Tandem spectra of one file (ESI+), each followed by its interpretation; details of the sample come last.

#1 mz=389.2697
- 79.0534  18 C6H7+
- 81.0694  23 C6H9+
- 83.0856  19 C6H11+
- 105.0696  18 C8H9+
- 109.1025  17 C8H13+
- 119.0852  26 C9H11+
- 133.0980  27
- 135.1152  22
- 157.1004  21 C12H13+
- 159.1184  21 C12H15+
- 161.1307  18
- 169.0985  25
- 171.1189  24
- 177.1279  21 C12H17O+
- 183.1218  22
- 185.1013  17
- 197.1302  29
- 199.1476  23 C15H19+ (C9H18O4 lost)
- 210.1374  26
- 211.1485  23 C16H19+ (C8H18O4 lost)
- 215.1396  26
- 227.1436  55 C16H19O+ (C8H18O3 lost)
- 229.1584  28 C16H21O+ (C8H16O3 lost)
- 235.1510  28
- 243.1428  26
- 245.1522  46
- 255.0203  21
- 263.1797  17
- 271.1693  18 C18H23O2+ (C6H14O2 lost)
- 285.1842  17 C19H25O2+ (C5H12O2 lost)
- 317.2331  22
- 335.2400  59 C24H31O+ (3 H2O lost)
- 336.2379  29
- 353.2463  100 C24H33O2+ (2 H2O lost)
- 354.2511  26
- 371.2575  30 C24H35O3+ (H2O lost)
Result: Composition C24H37O4+; not identified further. Estimated probability 1.00. RT = 265 s.
Structure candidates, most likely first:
0.07 3,12-Diketocholanic acid, CC(CCC(=O)O)C1CCC2C3CCC4CC(=O)CCC4(C)C3CC(=O)C12C as [M+H]+
0.04 CC(CCC(=O)O)C1CCC2C3C(O)C(O)C4CC(O)CCC4(C)C3CC(O)C12C as [M+H-2H2O]+
0.89 none of these

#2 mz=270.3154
- 82.9454  2
- 102.1286  3 C6H16N+ (C12H24 lost)
- 126.0358  3
- 146.9567  2
- 147.0694  2
- 154.1409  2
- 155.0709  2
- 157.9972  2
- 171.0122  2
- 177.0320  2
- 184.2064  5 C12H26N+ (C6H14 lost)
- 186.2230  25 C12H28N+ (C6H12 lost)
- 189.0265  2
- 189.1208  2
- 191.1055  2
- 192.9131  2
- 198.9419  2
- 243.0531  2
- 245.0975  3
- 250.0573  1
- 259.0978  2
- 270.3166  100 C18H40N+ precursor
Result: Composition C18H40N+; not identified further. Likely class: Organonitrogen compounds. Estimated probability 0.99. RT = 323 s

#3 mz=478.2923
- 81.0719  29
- 83.0863  10 C6H11+
- 86.0967  15 C5H12N+
- 95.0863  41 C7H11+
- 107.0850  32 C8H11+
- 109.1005  9 C8H13+
- 127.0775  11
- 128.9680  15
- 133.1031  12
- 134.9289  13
- 135.1164  13 C10H15+
- 137.1315  9
- 147.1194  12
- 161.1332  10 C12H17+
- 171.9656  13 CH3NO7P+
- 184.0777  9
- 193.1591  9 C13H21O+
- 207.1831  11
- 222.9231  11
- 252.8705  9
- 257.9966  11
- 285.2108  9
- 302.0831  9
- 331.1895  10
- 337.2363  9 C20H33O4+ (C3H12NO3P lost)
- 337.2740  100 C21H37O3+ (C2H8NO4P lost)
- 338.2772  53
- 339.2819  7
- 351.8807  13
- 361.7932  10
- 361.8489  10
- 395.2256  9
- 403.8549  10
- 431.2495  17
- 437.2883  9
- 468.2712  9
Result: Composition C23H45NO7P+; not identified further. Estimated probability 0.96. RT = 352 s

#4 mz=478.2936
- 81.0688  27 C6H9+
- 82.9457  14
- 93.0686  7
- 95.0866  19 C7H11+
- 109.1017  13 C8H13+
- 115.0805  7
- 121.1019  9 C9H13+
- 123.1173  8 C9H15+
- 137.1313  9
- 173.0192  9
- 175.1524  6
- 184.0740  9 C5H15NO4P+
- 216.0634  10 C5H15NO6P+
- 251.2001  6 C16H27O2+
- 306.2800  17 C20H36NO+ (C3H9O6P lost)
- 319.2743  12
- 337.2735  100 C21H37O3+ (C2H8NO4P lost)
- 338.2026  6
- 338.2804  12 C17H41NO3P+ (C6H4O4 lost)
- 339.2838  9
- 382.0935  7
- 395.2154  9
- 405.2366  7
- 413.2361  33 C21H36NO5P+•
- 416.2851  13
- 417.2895  7
- 431.2513  33
- 432.2493  22 C21H39NO6P+ (C2H6O lost)
- 433.2899  8
- 435.2522  8 C21H40O7P+ (C2H5N lost)
- 437.2647  31 C21H42O7P+ (C2H3N lost)
- 442.7724  8
- 449.2599  52
- 450.2638  15
- 467.2655  22
- 468.2676  10
Result: Composition C23H45NO7P+; not identified further. Estimated probability 0.98. RT = 360 s

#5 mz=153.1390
- 96.0818  13 C6H10N+ (C3H7N lost)
- 97.0787  2
- 98.0837  5
- 108.0813  1 C7H10N+ (C2H7N lost)
- 110.0985  2
- 111.0931  3 C6H11N2+ (C3H6 lost)
- 113.1026  2
- 124.0991  4
- 125.1077  2 C7H13N2+ (C2H4 lost)
- 137.1032  3
- 138.1155  5
- 153.1392  100 C9H17N2+ precursor
Result: Composition C9H17N2+; not identified further. Estimated probability 1.00. RT = 410 s

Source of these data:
Source given for the study: multiple bacteria species
Instrument: maXis
Study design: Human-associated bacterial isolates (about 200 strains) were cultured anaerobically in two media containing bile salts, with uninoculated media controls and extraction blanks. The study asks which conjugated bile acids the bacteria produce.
Material: bacterial culture
Medium: fecal culture medium with bile salts
Strain: Fusobacterium sp. CM22
Method: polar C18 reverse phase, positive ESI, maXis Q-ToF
Extract: methanol
Time: 72 h anaerobic incubation
Project: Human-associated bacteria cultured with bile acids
